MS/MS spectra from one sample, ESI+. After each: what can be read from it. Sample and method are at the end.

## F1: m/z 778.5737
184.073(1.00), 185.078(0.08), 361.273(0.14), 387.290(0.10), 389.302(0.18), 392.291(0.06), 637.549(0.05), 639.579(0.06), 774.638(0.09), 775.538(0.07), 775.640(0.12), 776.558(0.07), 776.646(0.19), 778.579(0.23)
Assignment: Composition C45H81NO7P+; not identified further. Class: Glycerophospholipids. Confidence 0.96. It comes off at 13.3 min.
Assigned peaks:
- 778.579 precursor
- 389.302 C25H41O3+
- 387.290 C25H39O3+
- 361.273 C23H37O3+

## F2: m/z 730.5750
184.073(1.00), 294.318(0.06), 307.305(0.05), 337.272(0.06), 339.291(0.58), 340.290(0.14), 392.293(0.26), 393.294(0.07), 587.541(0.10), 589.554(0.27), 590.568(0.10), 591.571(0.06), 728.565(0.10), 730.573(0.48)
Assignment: Composition C41H81NO7P+; not identified further. Class: Glycerophospholipids. Confidence 1.00. It comes off at 13.3 min.
Assigned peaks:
- 730.573 precursor
- 591.571 C39H75O3+
- 589.554 C39H73O3+
- 587.541 C39H71O3+
- 337.272 C21H37O3+

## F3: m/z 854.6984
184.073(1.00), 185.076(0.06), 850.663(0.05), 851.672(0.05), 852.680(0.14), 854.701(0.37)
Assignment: Lipid: PC O-42:3 (C50H96NO7P, [M+H]+). It comes off at 13.3 min.

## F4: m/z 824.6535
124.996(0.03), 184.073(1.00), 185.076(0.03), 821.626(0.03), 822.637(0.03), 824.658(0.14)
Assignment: Level 3: PC O-40:4 | C48H90NO7P | [M+H]+. Sum composition; the individual chains are not resolved. It comes off at 13.4 min.

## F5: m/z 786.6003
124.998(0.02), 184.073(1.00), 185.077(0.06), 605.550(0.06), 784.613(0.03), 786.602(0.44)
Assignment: [M+H]+ of PC 36:2, C44H84NO8P (rule-based lipid annotation). It comes off at 13.4 min.
Assigned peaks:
- 786.602 precursor
- 605.550 C39H73O4+

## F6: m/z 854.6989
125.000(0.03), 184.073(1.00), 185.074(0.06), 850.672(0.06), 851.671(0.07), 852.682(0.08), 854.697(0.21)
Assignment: [M+H]+ of PC O-42:3, C50H96NO7P (rule-based lipid annotation). It comes off at 13.4 min.

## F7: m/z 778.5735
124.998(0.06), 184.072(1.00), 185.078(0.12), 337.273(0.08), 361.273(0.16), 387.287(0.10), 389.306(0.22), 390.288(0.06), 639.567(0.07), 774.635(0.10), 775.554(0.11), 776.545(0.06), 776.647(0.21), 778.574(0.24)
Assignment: Likely formula C45H80NO7P ([M+H]+, ion C45H81NO7P+). Class: Glycerophospholipids. Confidence 0.91. It comes off at 13.4 min.
Assigned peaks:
- 778.574 precursor
- 639.567 C43H75O3+
- 387.287 C25H39O3+
- 361.273 C23H37O3+
- 337.273 C21H37O3+
- 124.998 C2H6O4P+

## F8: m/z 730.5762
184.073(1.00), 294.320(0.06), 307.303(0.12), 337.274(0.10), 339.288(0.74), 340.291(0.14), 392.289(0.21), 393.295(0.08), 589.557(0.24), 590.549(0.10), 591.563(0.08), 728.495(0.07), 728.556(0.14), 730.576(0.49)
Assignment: Composition C41H81NO7P+; not identified further. Class: Glycerophospholipids. Confidence 1.00. It comes off at 13.4 min.
Assigned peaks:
- 730.576 precursor
- 590.549 C38H72NO3+
- 589.557 C39H73O3+
- 392.289 C20H43NO4P+
- 339.288 C21H39O3+
- 337.274 C21H37O3+

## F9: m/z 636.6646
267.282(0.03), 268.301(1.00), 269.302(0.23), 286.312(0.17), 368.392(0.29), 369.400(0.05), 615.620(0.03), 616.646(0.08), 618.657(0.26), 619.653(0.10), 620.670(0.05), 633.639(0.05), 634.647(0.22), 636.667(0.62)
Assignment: Likely formula C42H85NO2 ([M+H]+, ion C42H86NO2+). Confidence 0.92. It comes off at 13.4 min.
Possible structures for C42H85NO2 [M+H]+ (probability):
- N-[(2S,3R)-3-hydroxyoctadecan-2-yl]tetracosanamide, CCCCCCCCCCCCCCCCCCCCCCCC(=O)NC(C)C(O)CCCCCCCCCCCCCCC (45%)
- N-(1-hydroxyoctadecan-2-yl)tetracosanamide, CCCCCCCCCCCCCCCCCCCCCCCC(=O)NC(CO)CCCCCCCCCCCCCCCC (9%)
- none of these (46%)
Assigned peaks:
- 636.667 precursor
- 618.657 C42H84NO+
- 286.312 C18H40NO+
- 268.301 C18H38N+

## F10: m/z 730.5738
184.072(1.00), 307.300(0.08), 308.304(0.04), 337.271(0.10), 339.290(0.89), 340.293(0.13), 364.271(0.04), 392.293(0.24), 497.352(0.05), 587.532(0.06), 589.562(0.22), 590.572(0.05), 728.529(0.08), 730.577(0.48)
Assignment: Composition C41H81NO7P+; not identified further. Class: Glycerophospholipids. Confidence 1.00. It comes off at 13.4 min.
Assigned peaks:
- 730.577 precursor
- 589.562 C36H78O3P+
- 339.290 C21H39O3+
- 337.271 C21H37O3+
- 307.300 C21H39O+

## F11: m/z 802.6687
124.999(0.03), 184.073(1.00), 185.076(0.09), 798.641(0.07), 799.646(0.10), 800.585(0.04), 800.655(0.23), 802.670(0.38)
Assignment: Level 3: PC O-38:1 | C46H92NO7P | [M+H]+. It comes off at 13.5 min.

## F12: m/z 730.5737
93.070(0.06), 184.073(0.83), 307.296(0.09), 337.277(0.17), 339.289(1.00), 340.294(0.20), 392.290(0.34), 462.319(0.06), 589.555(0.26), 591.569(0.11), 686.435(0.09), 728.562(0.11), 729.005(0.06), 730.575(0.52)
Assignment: Composition C41H81NO7P+; not identified further. Class: Glycerophospholipids. Confidence 0.99. It comes off at 13.5 min.
Assigned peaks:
- 730.575 precursor
- 591.569 C39H75O3+
- 589.555 C39H73O3+
- 392.290 C20H43NO4P+
- 339.289 C21H39O3+
- 307.296 C21H39O+
- 93.070 C7H9+

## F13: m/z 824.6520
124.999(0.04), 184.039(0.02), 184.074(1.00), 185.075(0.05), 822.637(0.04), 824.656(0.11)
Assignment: Composition C46H92NNaO7P+; not identified further. Class: Glycerophospholipids. Another ion of the same compound would help confirm this. Confidence 0.94. It comes off at 13.5 min.

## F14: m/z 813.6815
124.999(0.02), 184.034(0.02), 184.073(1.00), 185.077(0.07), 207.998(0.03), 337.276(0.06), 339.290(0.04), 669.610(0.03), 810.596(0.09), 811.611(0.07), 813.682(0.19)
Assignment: Fragments are those of a sphingomyelin. Mass fits SM 42:2;O2, C47H93N2O6P, as [M+H]+. It comes off at 13.5 min.

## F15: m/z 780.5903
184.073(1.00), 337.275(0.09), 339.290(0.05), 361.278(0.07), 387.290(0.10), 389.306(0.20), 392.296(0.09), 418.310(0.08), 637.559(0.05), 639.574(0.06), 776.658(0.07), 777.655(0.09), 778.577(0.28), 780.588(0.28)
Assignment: Tentative composition C45H83NO7P+. Class: Glycerophospholipids. Confidence 0.75. It comes off at 13.5 min.
Assigned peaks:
- 780.588 precursor
- 639.574 C43H75O3+
- 637.559 C43H73O3+
- 387.290 C25H39O3+
- 339.290 C21H39O3+

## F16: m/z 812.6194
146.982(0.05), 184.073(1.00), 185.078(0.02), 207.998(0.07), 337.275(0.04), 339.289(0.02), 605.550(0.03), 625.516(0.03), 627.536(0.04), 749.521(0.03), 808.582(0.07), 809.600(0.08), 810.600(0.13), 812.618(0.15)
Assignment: Likely formula C46H86NO8P ([M+H]+, ion C46H87NO8P+). Class: Glycerophospholipids. Confidence 0.94. It comes off at 13.5 min.
Assigned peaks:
- 812.618 precursor
- 627.536 C41H71O4+
- 337.275 C21H37O3+
- 207.998 C5H7NO6P+

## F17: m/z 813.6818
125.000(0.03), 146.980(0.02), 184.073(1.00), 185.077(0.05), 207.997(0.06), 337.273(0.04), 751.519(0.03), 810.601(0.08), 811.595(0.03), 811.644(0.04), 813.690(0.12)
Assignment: Likely formula C47H93N2O6P ([M+H]+, ion C47H94N2O6P+). Class: Sphingolipids. Confidence 0.93. It comes off at 13.5 min.

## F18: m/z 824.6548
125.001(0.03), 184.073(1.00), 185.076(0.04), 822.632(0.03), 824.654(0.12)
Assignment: [M+H]+ of PC O-40:4, C48H90NO7P (rule-based lipid annotation). It comes off at 13.5 min.

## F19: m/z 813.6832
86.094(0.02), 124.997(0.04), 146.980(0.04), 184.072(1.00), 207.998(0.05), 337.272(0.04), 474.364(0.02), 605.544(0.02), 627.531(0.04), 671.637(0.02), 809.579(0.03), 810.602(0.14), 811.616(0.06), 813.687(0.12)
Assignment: Likely formula C47H93N2O6P ([M+H]+, ion C47H94N2O6P+). Class: Sphingolipids. Confidence 0.92. It comes off at 13.6 min.

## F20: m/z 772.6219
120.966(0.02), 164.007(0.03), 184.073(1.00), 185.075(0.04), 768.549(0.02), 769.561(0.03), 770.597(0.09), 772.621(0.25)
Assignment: Lipid: PC O-36:2 (C44H86NO7P, [M+H]+). Only the total of carbons and double bonds is known. It comes off at 13.6 min.

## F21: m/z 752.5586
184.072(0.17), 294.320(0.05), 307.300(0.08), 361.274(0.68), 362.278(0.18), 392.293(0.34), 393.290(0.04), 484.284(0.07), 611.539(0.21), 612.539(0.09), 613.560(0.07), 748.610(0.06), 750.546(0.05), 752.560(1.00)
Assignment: Composition C43H79NO7P+; not identified further. Class: Glycerophospholipids. Confidence 1.00. It comes off at 13.6 min.
Assigned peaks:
- 752.560 precursor
- 613.560 C41H73O3+
- 611.539 C41H71O3+
- 484.284 C25H43NO6P+
- 361.274 C23H37O3+
- 307.300 C21H39O+

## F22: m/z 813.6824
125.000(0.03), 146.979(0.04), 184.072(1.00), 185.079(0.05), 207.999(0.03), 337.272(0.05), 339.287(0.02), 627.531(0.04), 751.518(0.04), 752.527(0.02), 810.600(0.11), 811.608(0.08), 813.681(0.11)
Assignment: Likely formula C47H93N2O6P ([M+H]+, ion C47H94N2O6P+). Class: Sphingolipids. Confidence 0.93. It comes off at 13.6 min.
Assigned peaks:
- 813.681 precursor
- 337.272 C21H37O3+

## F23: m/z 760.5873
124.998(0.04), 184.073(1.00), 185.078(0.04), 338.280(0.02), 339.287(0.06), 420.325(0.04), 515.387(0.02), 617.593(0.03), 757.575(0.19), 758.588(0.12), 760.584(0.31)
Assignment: phosphatidylcholine; PC 34:1; C42H82NO8P; [M+H]+. It comes off at 13.6 min.
Assigned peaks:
- 760.584 precursor
- 339.287 C21H39O3+

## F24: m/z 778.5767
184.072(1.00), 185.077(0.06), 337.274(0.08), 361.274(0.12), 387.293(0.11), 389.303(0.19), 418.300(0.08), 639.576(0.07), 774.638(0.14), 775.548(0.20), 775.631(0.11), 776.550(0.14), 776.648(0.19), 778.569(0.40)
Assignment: Composition C45H81NO7P+; not identified further. Class: Glycerophospholipids. Confidence 0.96. It comes off at 13.6 min.
Assigned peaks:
- 778.569 precursor
- 389.303 C25H41O3+
- 361.274 C23H37O3+
- 337.274 C21H37O3+

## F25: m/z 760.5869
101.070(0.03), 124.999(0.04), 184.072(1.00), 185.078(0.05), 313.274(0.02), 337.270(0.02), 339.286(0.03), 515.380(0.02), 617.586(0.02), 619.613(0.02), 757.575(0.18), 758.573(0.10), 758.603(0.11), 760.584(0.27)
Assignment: Level 3: PC 34:1 | C42H82NO8P | [M+H]+. Sum composition; the individual chains are not resolved. It comes off at 13.7 min.

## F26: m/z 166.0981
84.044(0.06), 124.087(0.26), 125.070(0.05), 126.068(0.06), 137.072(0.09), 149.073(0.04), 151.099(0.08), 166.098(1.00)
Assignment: Likely formula C8H11N3O ([M+H]+, ion C8H12N3O+). Confidence 0.93. It comes off at 13.7 min.
Possible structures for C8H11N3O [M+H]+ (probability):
- CC(=O)Nc1cnc(C)nc1C (in silico) (7%)
- N-(2,5-dimethylpyrimidin-4-yl)acetamide, CC(=O)Nc1nc(C)ncc1C (in silico) (7%)
- N-(4,6-dimethylpyrimidin-2-yl)acetamide, CC(=O)Nc1nc(C)cc(C)n1 (6%)
- 1-(4,6-dimethyl-1,3,5-triazin-2-yl)propan-2-one, CC(=O)Cc1nc(C)nc(C)n1 (6%)
- N-(2,6-dimethylpyrimidin-4-yl)acetamide, CC(=O)Nc1cc(C)nc(C)n1 (in silico) (3%)
- none of these (71%)
Assigned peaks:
- 166.098 precursor
- 137.072 C7H9N2O+
- 125.070 C6H9N2O+
- 124.087 C6H10N3+
- 84.044 C4H6NO+

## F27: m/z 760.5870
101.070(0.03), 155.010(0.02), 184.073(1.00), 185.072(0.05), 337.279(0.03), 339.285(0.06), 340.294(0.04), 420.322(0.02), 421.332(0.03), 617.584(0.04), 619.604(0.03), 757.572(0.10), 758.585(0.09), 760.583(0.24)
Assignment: PC 34:1, C42H82NO8P, [M+H]+; phosphatidylcholine by its class-specific fragments. It comes off at 13.7 min.

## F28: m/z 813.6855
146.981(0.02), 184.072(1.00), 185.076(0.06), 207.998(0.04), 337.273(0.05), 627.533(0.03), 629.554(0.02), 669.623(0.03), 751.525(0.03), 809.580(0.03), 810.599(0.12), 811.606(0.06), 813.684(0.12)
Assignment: Likely formula C47H93N2O6P ([M+H]+, ion C47H94N2O6P+). Class: Sphingolipids. Confidence 0.93. It comes off at 13.7 min.

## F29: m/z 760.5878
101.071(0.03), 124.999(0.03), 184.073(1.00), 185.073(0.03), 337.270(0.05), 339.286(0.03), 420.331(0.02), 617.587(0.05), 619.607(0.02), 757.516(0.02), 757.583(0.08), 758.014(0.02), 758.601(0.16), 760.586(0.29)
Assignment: [M+H]+ of PC 34:1, C42H82NO8P (rule-based lipid annotation). It comes off at 13.7 min.
Assigned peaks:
- 760.586 precursor
- 617.587 C41H77O3+
- 337.270 C21H37O3+

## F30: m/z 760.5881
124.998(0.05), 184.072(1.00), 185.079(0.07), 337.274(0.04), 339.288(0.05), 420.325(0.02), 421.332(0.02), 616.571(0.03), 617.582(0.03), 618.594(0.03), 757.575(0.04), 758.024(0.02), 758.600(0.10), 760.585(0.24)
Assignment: phosphatidylcholine; PC 34:1; C42H82NO8P; [M+H]+. Only the total of carbons and double bonds is known. It comes off at 13.8 min.
Assigned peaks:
- 760.585 precursor
- 339.288 C21H39O3+
- 337.274 C21H37O3+
- 185.079 C9H13O4+

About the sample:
Sample origin: Homo sapiens
MS platform: maXis
This injection: a blank or control run
Material: sputum
Extract: ethyl acetate and methanol
Clinical group: cystic fibrosis
Method: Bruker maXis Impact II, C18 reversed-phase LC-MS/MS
Title: Longitudinal CF Sputum Samples
Repository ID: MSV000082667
